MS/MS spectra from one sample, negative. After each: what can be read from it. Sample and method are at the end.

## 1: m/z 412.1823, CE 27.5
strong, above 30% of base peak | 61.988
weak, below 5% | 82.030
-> Precursor ion composition C16H30NO11-; no structure assigned.

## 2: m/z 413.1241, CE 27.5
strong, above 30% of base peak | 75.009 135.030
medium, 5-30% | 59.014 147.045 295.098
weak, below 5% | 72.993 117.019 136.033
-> Peaks explained: 295.098 C18H15O4-, 147.045 C9H7O2-, 135.030 C4H7O5-, 117.019 C4H5O4-, 75.009 C2H3O3-, 59.014 C2H3O2-. Formula C22H22O8 ([M-H]-), rings plus double bonds: 12. No structure assigned.

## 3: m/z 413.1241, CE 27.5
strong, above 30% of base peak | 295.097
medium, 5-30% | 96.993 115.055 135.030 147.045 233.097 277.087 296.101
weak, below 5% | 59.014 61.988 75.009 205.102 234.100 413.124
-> Assigned ions: 295.097 C18H15O4-, 233.097 C17H13O-, 147.045 C9H7O2-, 135.030 C4H7O5-, 115.055 C9H7-, 96.993 C4HO3-. C22H21O8-; most likely C22H22O8 as [M-H]-. No structure assigned.

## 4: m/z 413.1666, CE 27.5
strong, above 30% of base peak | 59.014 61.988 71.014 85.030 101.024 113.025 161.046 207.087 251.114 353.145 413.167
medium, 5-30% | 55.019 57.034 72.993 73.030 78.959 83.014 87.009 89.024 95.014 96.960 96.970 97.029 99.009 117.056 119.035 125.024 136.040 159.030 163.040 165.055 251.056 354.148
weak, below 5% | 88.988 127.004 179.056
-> Fragments: 207.087 C8H15O6-, 101.024 C4H5O3-, 59.014 C2H3O2-. The ion is C16H29O12-.

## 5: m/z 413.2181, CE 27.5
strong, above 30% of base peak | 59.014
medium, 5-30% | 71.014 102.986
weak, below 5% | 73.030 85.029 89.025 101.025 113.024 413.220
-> Fragments: 101.025 C4H5O3-, 89.025 C3H5O3-, 71.014 C3H3O2-, 59.014 C2H3O2-. The ion is C21H33O8-.

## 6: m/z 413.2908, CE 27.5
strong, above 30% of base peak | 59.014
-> C23H41O6-; most likely C23H42O6 as [M-H]-. No structure assigned.

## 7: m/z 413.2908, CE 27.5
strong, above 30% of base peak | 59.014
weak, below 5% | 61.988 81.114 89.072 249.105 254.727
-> C23H41O6-; most likely C23H42O6 as [M-H]-. No structure assigned.

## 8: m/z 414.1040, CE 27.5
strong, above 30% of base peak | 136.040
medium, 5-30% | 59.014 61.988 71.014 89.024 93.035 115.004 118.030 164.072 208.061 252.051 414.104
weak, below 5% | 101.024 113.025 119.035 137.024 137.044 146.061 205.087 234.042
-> C17H20NO11-; most likely C17H21NO11 as [M-H]-. No structure assigned.
Chance of each structure for C17H21NO11 [M-H]-: O=C(O)CC(NC(=O)c1ccccc1OC1OC(CO)C(O)C(O)C1O)C(=O)O (in silico): 22%; something else: 78%

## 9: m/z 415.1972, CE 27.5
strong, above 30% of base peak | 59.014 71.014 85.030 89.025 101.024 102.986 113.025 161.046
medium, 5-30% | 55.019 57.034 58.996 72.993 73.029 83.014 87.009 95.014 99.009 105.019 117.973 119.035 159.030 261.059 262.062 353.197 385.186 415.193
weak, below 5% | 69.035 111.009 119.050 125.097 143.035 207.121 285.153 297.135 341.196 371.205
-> Main product ions: 101.024 C4H5O3-, 71.014 C3H3O2-, 59.014 C2H3O2-. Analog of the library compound (CC1(C)C2CC=C(COC3OC(COC4OCC(O)(CO)C4O)C(O)C(O)C3O)C1C2); mass difference -30.0106, -CH2O. That gives C20H32O9 ([M-H]-). Treat the relationship as a lead only.

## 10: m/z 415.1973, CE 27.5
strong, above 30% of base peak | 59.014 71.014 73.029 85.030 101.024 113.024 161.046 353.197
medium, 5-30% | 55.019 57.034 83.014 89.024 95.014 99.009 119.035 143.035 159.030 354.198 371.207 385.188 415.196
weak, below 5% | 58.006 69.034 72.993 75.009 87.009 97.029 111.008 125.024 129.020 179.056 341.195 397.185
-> Fragment formulas: 161.046 C6H9O5-, 113.024 C5H5O3-, 101.024 C4H5O3-, 85.030 C4H5O2-, 71.014 C3H3O2-, 59.014 C2H3O2-. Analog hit: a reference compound | CC1(C)C2CC=C(COC3OC(COC4OCC(O)(CO)C4O)C(O)C(O)C3O)C1C2 | [M-H]- | delta -30.0106 | -CH2O. Formula C20H32O9, [M-H]-. The scaffold is a hypothesis.

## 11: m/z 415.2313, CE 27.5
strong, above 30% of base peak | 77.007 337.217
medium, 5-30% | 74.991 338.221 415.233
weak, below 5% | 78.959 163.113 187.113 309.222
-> Fragment formulas: 337.217 C23H29O2-, 77.007 C2H5OS-. The ion is C25H35O3S-.

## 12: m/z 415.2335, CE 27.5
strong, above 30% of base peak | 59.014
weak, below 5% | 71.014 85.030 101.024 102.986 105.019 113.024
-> Main product ions: 71.014 C3H3O2-, 59.014 C2H3O2-. C21H35O8-; most likely C21H36O8 as [M-H]-. No structure assigned.

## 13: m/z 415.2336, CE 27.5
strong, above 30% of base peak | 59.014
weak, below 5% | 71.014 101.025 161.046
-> Assigned ions: 71.014 C3H3O2-, 59.014 C2H3O2-. The ion is C21H35O8-.

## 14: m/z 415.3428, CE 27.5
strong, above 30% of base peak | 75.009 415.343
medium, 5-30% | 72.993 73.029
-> Peaks explained: 75.009 C2H3O3-, 73.029 C3H5O2-, 72.993 C2HO3-. C24H47O5-; most likely C24H48O5 as [M-H]-. No structure assigned.
Chance of each structure for C24H48O5 [M-H]-: CCCCCCCCCCCCCCCCCCCC(O)CC(O)C(O)C(=O)O (in silico): 9%; CCCCCCCCCCCCCCCCCCCCC(O)C(O)C(O)C(=O)O (in silico): 4%; O=C(O)C(O)C(O)CCCCCCCCCCCCCCCCCCCCCO (in silico): 4%; something else: 83%

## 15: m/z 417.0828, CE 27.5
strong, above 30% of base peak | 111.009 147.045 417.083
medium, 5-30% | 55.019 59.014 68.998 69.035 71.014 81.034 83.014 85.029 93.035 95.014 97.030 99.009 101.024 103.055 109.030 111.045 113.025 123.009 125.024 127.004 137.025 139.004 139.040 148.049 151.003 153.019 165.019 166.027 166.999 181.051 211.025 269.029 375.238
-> Fragment formulas: 147.045 C9H7O2-, 111.009 C5H3O3-. Tentative composition C20H17O10-.

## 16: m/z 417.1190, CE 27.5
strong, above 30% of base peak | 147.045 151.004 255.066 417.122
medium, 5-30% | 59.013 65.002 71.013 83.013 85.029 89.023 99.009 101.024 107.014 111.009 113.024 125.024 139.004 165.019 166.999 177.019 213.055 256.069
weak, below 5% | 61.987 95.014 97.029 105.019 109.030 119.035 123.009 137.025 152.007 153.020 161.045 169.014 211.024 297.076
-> Fragments: 255.066 C15H11O4-, 177.019 C9H5O4-, 147.045 C9H7O2-, 113.024 C5H5O3-, 111.009 C5H3O3-, 101.024 C4H5O3-. C21H21O9-; most likely C21H22O9 as [M-H]-. No structure assigned.

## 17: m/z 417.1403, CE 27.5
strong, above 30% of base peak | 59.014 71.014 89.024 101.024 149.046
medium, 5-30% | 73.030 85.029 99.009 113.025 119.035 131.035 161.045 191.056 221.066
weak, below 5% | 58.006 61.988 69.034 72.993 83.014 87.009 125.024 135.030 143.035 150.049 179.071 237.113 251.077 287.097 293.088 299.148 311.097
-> Fragment formulas: 149.046 C5H9O5-, 89.024 C3H5O3-, 71.014 C3H3O2-, 59.014 C2H3O2-. C18H25O11-; most likely C18H26O11 as [M-H]-. No structure assigned.
Chance of each structure for C18H26O11 [M-H]-: OCC1(O)COC(OCC2OC(OCc3ccc(O)cc3)C(O)C(O)C2O)C1O: 49%; OCC1(O)COC(OCC2OC(OCc3ccccc3O)C(O)C(O)C2O)C1O (in silico): 3%; something else: 48%

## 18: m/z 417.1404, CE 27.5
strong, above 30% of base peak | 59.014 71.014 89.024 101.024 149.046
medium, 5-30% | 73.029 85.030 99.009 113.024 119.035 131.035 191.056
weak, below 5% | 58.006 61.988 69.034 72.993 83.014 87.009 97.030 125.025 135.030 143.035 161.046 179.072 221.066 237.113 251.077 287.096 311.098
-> Assigned ions: 89.024 C3H5O3-, 59.014 C2H3O2-. C18H25O11-; most likely C18H26O11 as [M-H]-. No structure assigned.
Chance of each structure for C18H26O11 [M-H]-: OCC1(O)COC(OCC2OC(OCc3ccc(O)cc3)C(O)C(O)C2O)C1O: 49%; OCC1(O)COC(OCC2OC(OCc3ccccc3O)C(O)C(O)C2O)C1O (in silico): 3%; something else: 48%

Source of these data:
Species named by the depositors: Euonymus alatus
Acquired on: Q Exactive
Dataset: Reference metabolome of Euonymus alatus, several tissues, redundant spectra removed
